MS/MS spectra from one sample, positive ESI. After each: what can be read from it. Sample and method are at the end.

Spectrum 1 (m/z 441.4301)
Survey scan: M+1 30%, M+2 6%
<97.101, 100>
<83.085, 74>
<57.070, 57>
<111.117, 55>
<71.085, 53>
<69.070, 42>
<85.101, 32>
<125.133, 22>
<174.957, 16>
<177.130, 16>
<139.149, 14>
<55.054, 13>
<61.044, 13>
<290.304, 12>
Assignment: Ion formula C28H57O3+; adduct and structure open. Eluted at 631 s. CE 30.
Peaks:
  55.054 = C4H7+
  57.070 = C4H9+
  69.070 = C5H9+
  71.085 = C5H11+
  83.085 = C6H11+
  85.101 = C6H13+
  97.101 = C7H13+
  111.117 = C8H15+
  125.133 = C9H17+

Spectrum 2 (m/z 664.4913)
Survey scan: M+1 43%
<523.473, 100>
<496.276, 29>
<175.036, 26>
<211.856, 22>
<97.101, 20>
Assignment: PE 30:0, C35H70NO8P, [M+H]+; phosphatidylethanolamine by its class-specific fragments. Eluted at 631 s. CE 30.
Peaks:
  97.101 = C7H13+
  175.036 = C3H12O6P+

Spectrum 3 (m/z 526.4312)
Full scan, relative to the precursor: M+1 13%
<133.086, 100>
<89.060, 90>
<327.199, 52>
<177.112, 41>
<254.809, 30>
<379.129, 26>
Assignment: C27H60NO8+; most likely C27H56O8 as [M+NH4]+. No structure assigned. Likely class: Organooxygen compounds. Eluted at 631 s. CE 30.
Structure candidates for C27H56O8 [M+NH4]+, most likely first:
  19% CCCCCCCCCCCCCOCCOCCOCCOCCOCCOCCOCCO
  10% CCCCCCCCCCCC(C)OCCOCCOCCOCCOCCOCCOCCO (in silico)
  71% none of these

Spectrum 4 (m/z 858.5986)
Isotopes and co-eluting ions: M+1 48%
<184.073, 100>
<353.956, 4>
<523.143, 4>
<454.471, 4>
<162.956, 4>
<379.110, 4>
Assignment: Level 3: PC 42:8 | C50H84NO8P | [M+H]+. Eluted at 631 s. CE 30.
Peaks:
  184.073 = C5H15NO4P+

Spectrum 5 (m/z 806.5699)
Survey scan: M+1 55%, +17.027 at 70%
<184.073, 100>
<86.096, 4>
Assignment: [M+H]+ of PC 38:6, C46H80NO8P (rule-based lipid annotation). Eluted at 631 s. CE 30.
Peaks:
  184.073 = C5H15NO4P+

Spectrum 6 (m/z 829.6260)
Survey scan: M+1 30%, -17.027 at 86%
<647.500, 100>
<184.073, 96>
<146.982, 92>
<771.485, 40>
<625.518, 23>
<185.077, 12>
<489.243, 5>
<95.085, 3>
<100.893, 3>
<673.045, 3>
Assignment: Unknown. Eluted at 631 s. CE 30.

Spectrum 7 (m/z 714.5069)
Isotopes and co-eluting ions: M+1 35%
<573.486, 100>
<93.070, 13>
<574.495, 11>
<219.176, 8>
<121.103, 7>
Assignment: PE 34:3, C39H72NO8P, [M+H]+; phosphatidylethanolamine by its class-specific fragments. Eluted at 631 s. CE 30.
Peaks:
  93.070 = C7H9+
  573.486 = C37H65O4+ (loss of C2H8NO4P)
  574.495 = C33H69NO4P+ (loss of C6H4O4)

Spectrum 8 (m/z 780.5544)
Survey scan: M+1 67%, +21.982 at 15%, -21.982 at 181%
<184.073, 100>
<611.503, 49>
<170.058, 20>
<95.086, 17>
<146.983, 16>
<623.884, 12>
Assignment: Lipid PC 36:5 (C44H78NO8P, [M+H]+); chains and positions are not fixed. Eluted at 631 s. CE 30.
Peaks:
  95.086 = C7H11+
  170.058 = C4H13NO4P+
  184.073 = C5H15NO4P+
  611.503 = C40H67O4+ (loss of C4H12NO4P)

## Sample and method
Sample origin: Caenorhabditis elegans
MS platform: Thermo Orbitrap ID-X Tribrid
Material: whole worms (day 1 adults)
Time: day 1 adult
Medium: NGM plates with OP50, 51 mM NaCl
Method: positive mode lipidomics, C18
Genotype: wild type
Sample: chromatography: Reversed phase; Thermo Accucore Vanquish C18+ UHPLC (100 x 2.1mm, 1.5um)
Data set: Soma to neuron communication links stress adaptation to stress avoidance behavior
